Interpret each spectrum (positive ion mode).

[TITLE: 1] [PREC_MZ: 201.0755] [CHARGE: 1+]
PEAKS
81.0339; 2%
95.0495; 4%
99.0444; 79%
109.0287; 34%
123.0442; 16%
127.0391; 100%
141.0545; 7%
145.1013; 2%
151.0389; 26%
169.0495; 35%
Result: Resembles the [M+H]+ spectrum of 3-hydroxy-4-methoxy-2,3-dihydropyran-6-one (COC1=CC(=O)OCC1O, m/z 145.0495); the precursor differs by +C3H4O. Ion C9H13O5+, neutral C9H12O5. The scaffold is a hypothesis. Retention 17 s.
Peak formulas, by exact mass: 169.0495 C8H9O4+ loss of CH4O | 151.0389 C8H7O3+ loss of CH6O2 | 141.0545 C7H9O3+ loss of C2H4O2 | 127.0391 C6H7O3+ loss of C3H6O2 | 123.0442 C7H7O2+ loss of C2H6O3 | 109.0287 C6H5O2+ loss of C3H8O3 | 99.0444 C5H7O2+

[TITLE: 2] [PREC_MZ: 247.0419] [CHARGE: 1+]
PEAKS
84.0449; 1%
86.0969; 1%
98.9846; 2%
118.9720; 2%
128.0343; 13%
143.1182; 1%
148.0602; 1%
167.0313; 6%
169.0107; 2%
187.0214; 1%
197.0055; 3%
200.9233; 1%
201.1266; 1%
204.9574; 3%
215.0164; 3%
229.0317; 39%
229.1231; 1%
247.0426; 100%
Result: C7H12NaO8+; most likely C7H12O8 as [M+Na]+. No structure assigned. (p = 0.99). Retention 41 s.
Peak formulas, by exact mass: 247.0426 precursor | 229.0317 C7H10NaO7+ loss of H2O | 215.0164 C6H8NaO7+ loss of CH4O | 169.0107 C5H6NaO5+ loss of C2H6O3 | 167.0313 C6H8NaO4+ loss of CH4O4

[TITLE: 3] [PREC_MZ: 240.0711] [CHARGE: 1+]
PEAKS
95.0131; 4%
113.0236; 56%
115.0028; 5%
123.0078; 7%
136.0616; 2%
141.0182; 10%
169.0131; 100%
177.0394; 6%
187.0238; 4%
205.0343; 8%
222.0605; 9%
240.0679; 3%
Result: Ion formula C7H14NO8+; adduct and structure open. (p = 1.00). Retention 47 s.
Peak formulas, by exact mass: 222.0605 C7H12NO7+ loss of H2O | 205.0343 C7H9O7+ loss of H2O + NH3 | 177.0394 C6H9O6+ loss of CH5NO2 | 169.0131 C7H5O5+ loss of H9NO3 | 141.0182 C6H5O4+ loss of CH9NO4 | 115.0028 C4H3O4+ | 113.0236 C5H5O3+ | 95.0131 C5H3O2+

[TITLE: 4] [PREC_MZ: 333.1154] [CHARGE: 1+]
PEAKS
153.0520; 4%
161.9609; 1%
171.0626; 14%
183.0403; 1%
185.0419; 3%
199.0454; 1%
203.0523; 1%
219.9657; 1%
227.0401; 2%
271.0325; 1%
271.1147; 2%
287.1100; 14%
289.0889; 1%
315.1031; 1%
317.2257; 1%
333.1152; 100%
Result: C12H22NaO9+; most likely C12H22O9 as [M+Na]+. No structure assigned. (p = 0.98). Retention 55 s.
Peak formulas, by exact mass: 333.1152 precursor | 289.0889 C10H18NaO8+ loss of C2H4O | 287.1100 C11H20NaO7+ loss of CH2O2 | 271.1147 C11H20NaO6+ loss of CH2O3 | 227.0401 C6H11O9+ | 203.0523 C6H12NaO6+ | 199.0454 C5H11O8+ | 185.0419 C6H10NaO5+ | 171.0626 C6H12NaO4+ | 153.0520 C6H10NaO3+

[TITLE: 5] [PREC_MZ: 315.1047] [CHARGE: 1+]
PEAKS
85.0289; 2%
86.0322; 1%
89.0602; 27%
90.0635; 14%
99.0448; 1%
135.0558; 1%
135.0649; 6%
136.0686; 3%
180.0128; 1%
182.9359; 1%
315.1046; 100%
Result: Ion formula C12H20NaO8+; adduct and structure open. This ion alone may not settle the call. (p = 0.90). Retention 59 s.
Peak formulas, by exact mass: 315.1046 precursor | 135.0649 C5H11O4+ | 89.0602 C4H9O2+ | 85.0289 C4H5O2+

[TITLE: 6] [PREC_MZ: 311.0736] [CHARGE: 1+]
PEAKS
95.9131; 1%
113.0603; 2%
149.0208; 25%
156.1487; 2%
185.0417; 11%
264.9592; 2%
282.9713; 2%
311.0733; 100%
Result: C12H16NaO8+; most likely C12H16O8 as [M+Na]+. No structure assigned. (p = 0.99). Retention 74 s.
Candidates for C12H16O8 [M+Na]+, with the chance of each: 0.13 Glucosylisomaltol, CC(=O)c1occc1OC1OC(CO)C(O)C(O)C1O | 0.08 Cc1occc(=O)c1OC1OC(CO)C(O)C(O)C1O | 0.79 other
Peak formulas, by exact mass: 311.0733 precursor | 185.0417 C6H10NaO5+ | 149.0208 C6H6NaO3+ | 113.0603 C6H9O2+

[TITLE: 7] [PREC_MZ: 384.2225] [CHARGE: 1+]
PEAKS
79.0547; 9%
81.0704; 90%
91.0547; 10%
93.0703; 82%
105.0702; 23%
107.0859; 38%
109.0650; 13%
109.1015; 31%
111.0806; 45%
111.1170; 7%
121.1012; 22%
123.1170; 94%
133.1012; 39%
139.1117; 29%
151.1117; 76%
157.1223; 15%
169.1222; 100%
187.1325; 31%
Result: C16H34NO9+; most likely C16H30O9 as [M+NH4]+. No structure assigned. (p = 0.99). Retention 128 s.
Peak formulas, by exact mass: 187.1325 C10H19O3+ | 169.1222 C10H17O2+ | 157.1223 C9H17O2+ | 151.1117 C10H15O+ | 139.1117 C9H15O+ | 133.1012 C10H13+ | 123.1170 C9H15+ | 121.1012 C9H13+ | 111.1170 C8H15+ | 111.0806 C7H11O+ | 109.1015 C8H13+ | 109.0650 C7H9O+ | 107.0859 C8H11+ | 105.0702 C8H9+ | 93.0703 C7H9+ | 91.0547 C7H7+ | 81.0704 C6H9+ | 79.0547 C6H7+

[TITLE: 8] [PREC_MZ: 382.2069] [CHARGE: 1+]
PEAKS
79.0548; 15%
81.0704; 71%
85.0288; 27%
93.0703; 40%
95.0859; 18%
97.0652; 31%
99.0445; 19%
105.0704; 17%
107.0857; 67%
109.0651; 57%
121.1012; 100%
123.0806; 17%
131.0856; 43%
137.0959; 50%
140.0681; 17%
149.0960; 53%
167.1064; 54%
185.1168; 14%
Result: Ion formula C16H32NO9+; adduct and structure open. (p = 0.99). Retention 128 s.
Peak formulas, by exact mass: 185.1168 C10H17O3+ | 167.1064 C10H15O2+ | 149.0960 C10H13O+ | 137.0959 C9H13O+ | 131.0856 C10H11+ | 123.0806 C8H11O+ | 121.1012 C9H13+ | 109.0651 C7H9O+ | 107.0857 C8H11+ | 105.0704 C8H9+ | 99.0445 C5H7O2+ | 97.0652 C6H9O+ | 95.0859 C7H11+ | 93.0703 C7H9+ | 85.0288 C4H5O2+ | 81.0704 C6H9+ | 79.0548 C6H7+

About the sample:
Source: Stachytarpheta cayennensis
MS platform: Q Exactive
Latitude and longitude as deposited: 21.63 N, 158.04 W
Method: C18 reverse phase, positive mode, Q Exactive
Extract: methanol-water (4:1)
Material: plant
Dataset: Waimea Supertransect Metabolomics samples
